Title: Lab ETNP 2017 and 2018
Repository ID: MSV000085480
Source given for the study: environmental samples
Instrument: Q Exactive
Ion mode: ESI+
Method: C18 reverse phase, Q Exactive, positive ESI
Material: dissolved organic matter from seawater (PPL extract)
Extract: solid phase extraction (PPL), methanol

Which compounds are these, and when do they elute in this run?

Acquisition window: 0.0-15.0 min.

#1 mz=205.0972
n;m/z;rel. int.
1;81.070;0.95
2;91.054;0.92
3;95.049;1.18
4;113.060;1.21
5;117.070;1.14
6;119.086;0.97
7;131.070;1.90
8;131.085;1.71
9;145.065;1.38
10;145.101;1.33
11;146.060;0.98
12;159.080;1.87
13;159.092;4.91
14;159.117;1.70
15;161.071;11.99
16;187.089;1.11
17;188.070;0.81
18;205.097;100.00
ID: Composition C11H13N2O2+; not identified further. Estimated probability 1.00. tR 3.2 min.
Peak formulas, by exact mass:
  81.070 = C6H9+
  91.054 = C7H7+
  95.049 = C6H7O+
  113.060 = C6H9O2+ loss of C5H4N2
  117.070 = C9H9+ loss of C2H4N2O2
  119.086 = C9H11+ loss of C2H2N2O2
  131.085 = C10H11+ loss of CH2N2O2
  145.065 = C10H9O+ loss of CH4N2O
  146.060 = C9H8NO+ loss of C2H5NO
  159.092 = C10H11N2+ loss of CH2O2
  161.071 = C9H9N2O+ loss of C2H4O
  188.070 = C11H10NO2+ loss of NH3
  205.097 = C11H13N2O2+ precursor

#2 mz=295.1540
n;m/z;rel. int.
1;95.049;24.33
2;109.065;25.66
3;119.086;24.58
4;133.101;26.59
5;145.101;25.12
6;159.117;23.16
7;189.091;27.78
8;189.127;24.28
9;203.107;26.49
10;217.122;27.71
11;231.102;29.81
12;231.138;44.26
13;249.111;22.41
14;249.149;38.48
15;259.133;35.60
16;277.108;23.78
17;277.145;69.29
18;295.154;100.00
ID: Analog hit: Damsin | C=C1C(=O)OC2C1CCC(C)C1CCC(=O)C12C | [M+H]+ | delta +46.0055 | +CH2O2. Formula C16H22O5, [M+H]+. The formula is firmer than the structure. tR 5.3 min.
Peak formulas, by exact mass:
  109.065 = C7H9O+
  119.086 = C9H11+
  159.117 = C12H15+
  189.091 = C12H13O2+
  189.127 = C13H17O+
  203.107 = C13H15O2+ loss of C3H8O3
  217.122 = C14H17O2+ loss of C2H6O3
  231.138 = C15H19O2+ loss of CH2O2 + H2O
  249.149 = C15H21O3+ loss of CH2O2
  259.133 = C16H19O3+ loss of 2 H2O
  277.145 = C16H21O4+ loss of H2O
  295.154 = C16H23O5+ precursor

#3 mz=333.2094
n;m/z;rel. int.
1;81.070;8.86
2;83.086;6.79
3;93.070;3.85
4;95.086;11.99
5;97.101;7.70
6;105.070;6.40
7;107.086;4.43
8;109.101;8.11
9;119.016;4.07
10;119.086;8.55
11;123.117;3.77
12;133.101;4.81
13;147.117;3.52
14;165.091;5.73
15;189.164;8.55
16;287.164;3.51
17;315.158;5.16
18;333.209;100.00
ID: Level 4: C17H32O4S | [M+H]+. tR 5.9 min.
Peak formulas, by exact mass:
  81.070 = C6H9+
  83.086 = C6H11+
  93.070 = C7H9+
  95.086 = C7H11+
  97.101 = C7H13+
  105.070 = C8H9+
  107.086 = C8H11+
  109.101 = C8H13+
  119.016 = C4H7O2S+
  119.086 = C9H11+
  123.117 = C9H15+
  147.117 = C11H15+
  165.091 = C10H13O2+
  189.164 = C14H21+
  333.209 = C17H33O4S+ precursor

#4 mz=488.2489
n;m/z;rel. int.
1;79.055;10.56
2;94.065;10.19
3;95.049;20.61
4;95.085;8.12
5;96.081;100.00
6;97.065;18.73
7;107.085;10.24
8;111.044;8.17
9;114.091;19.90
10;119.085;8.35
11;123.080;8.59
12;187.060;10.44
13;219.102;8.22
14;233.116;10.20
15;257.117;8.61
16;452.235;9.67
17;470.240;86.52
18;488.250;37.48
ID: Composition C23H38NO10+; not identified further. Estimated probability 0.98. tR 5.3 min.
Peak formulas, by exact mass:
  79.055 = C6H7+
  94.065 = C6H8N+
  95.049 = C6H7O+
  95.085 = C7H11+
  96.081 = C6H10N+
  97.065 = C6H9O+
  107.085 = C8H11+
  111.044 = C6H7O2+
  114.091 = C6H12NO+
  119.085 = C9H11+
  123.080 = C8H11O+
  187.060 = C8H11O5+
  219.102 = C13H15O3+
  257.117 = C16H17O3+
  470.240 = C23H36NO9+ loss of H2O
  488.250 = C23H38NO10+ precursor

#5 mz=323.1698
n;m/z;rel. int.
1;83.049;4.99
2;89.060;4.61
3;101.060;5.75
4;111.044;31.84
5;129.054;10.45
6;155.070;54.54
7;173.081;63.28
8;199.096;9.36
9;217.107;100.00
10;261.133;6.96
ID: Composition C14H27O8+; not identified further. Class: Fatty Acyls. Estimated probability 0.98. tR 4.2 min.
Peak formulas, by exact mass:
  83.049 = C5H7O+
  89.060 = C4H9O2+
  101.060 = C5H9O2+
  111.044 = C6H7O2+
  129.054 = C6H9O3+
  155.070 = C8H11O3+
  173.081 = C8H13O4+
  217.107 = C10H17O5+
  261.133 = C12H21O6+ loss of C2H6O2

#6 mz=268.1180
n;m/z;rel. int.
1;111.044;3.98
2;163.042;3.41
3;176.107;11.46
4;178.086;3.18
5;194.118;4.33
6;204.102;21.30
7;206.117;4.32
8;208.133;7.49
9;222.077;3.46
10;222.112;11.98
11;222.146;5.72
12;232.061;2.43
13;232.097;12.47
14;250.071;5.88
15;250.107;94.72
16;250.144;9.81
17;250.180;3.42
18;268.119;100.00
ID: Ion C13H18NO5+, likely [M+H]+ of C13H17NO5; structure open. Estimated probability 0.95. tR 1.8 min.
Peak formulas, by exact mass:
  111.044 = C6H7O2+
  176.107 = C11H14NO+ loss of C2H4O4
  194.118 = C11H16NO2+ loss of C2H2O3
  204.102 = C12H14NO2+ loss of CH2O2 + H2O
  206.117 = C12H16NO2+ loss of CH2O3
  232.097 = C13H14NO3+ loss of 2 H2O
  250.107 = C13H16NO4+ loss of H2O
  268.119 = C13H18NO5+ precursor

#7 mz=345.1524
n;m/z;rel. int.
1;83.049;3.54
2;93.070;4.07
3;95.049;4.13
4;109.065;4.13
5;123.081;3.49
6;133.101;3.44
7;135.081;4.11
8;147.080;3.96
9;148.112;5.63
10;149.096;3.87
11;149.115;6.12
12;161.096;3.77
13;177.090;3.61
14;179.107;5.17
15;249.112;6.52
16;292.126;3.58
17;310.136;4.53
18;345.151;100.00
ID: Ion C14H26NaO8+, likely [M+Na]+ of C14H26O8; structure open. Another ion of the same compound would help confirm this. Estimated probability 0.92. tR 4.3 min.
Peak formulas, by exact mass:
  83.049 = C5H7O+
  93.070 = C7H9+
  95.049 = C6H7O+
  109.065 = C7H9O+
  123.081 = C8H11O+
  135.081 = C9H11O+
  147.080 = C10H11O+
  149.096 = C10H13O+
  161.096 = C11H13O+
  177.090 = C11H13O2+
  179.107 = C11H15O2+
  249.112 = C14H17O4+ loss of H9NaO4
  345.151 = C14H26NaO8+ precursor

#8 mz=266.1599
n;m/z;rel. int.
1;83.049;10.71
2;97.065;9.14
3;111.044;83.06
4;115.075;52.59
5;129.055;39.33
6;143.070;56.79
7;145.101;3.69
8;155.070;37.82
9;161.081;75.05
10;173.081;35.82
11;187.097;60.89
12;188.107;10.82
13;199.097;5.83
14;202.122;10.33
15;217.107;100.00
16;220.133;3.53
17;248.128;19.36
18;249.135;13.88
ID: Ion C11H24NO6+, likely [M+NH4]+ of C11H20O6; structure open. Estimated probability 0.99. tR 4.9 min.
Peak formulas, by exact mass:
  83.049 = C5H7O+
  97.065 = C6H9O+
  111.044 = C6H7O2+
  115.075 = C6H11O2+
  129.055 = C6H9O3+
  143.070 = C7H11O3+
  155.070 = C8H11O3+
  161.081 = C7H13O4+
  173.081 = C8H13O4+ loss of C3H11NO2
  187.097 = C9H15O4+ loss of C2H9NO2
  199.097 = C10H15O4+ loss of CH9NO2
  217.107 = C10H17O5+ loss of CH7NO
Chance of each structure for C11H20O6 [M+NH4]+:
  6-O-[2-(2-hydroxyethoxy)ethyl] 1-O-methyl hexanedioate, COC(=O)CCCCC(=O)OCCOCCO (in silico) (0.15)
  O=C(O)CCCCCC(=O)OCCOCCO (in silico) (0.03)
  not listed (0.82)
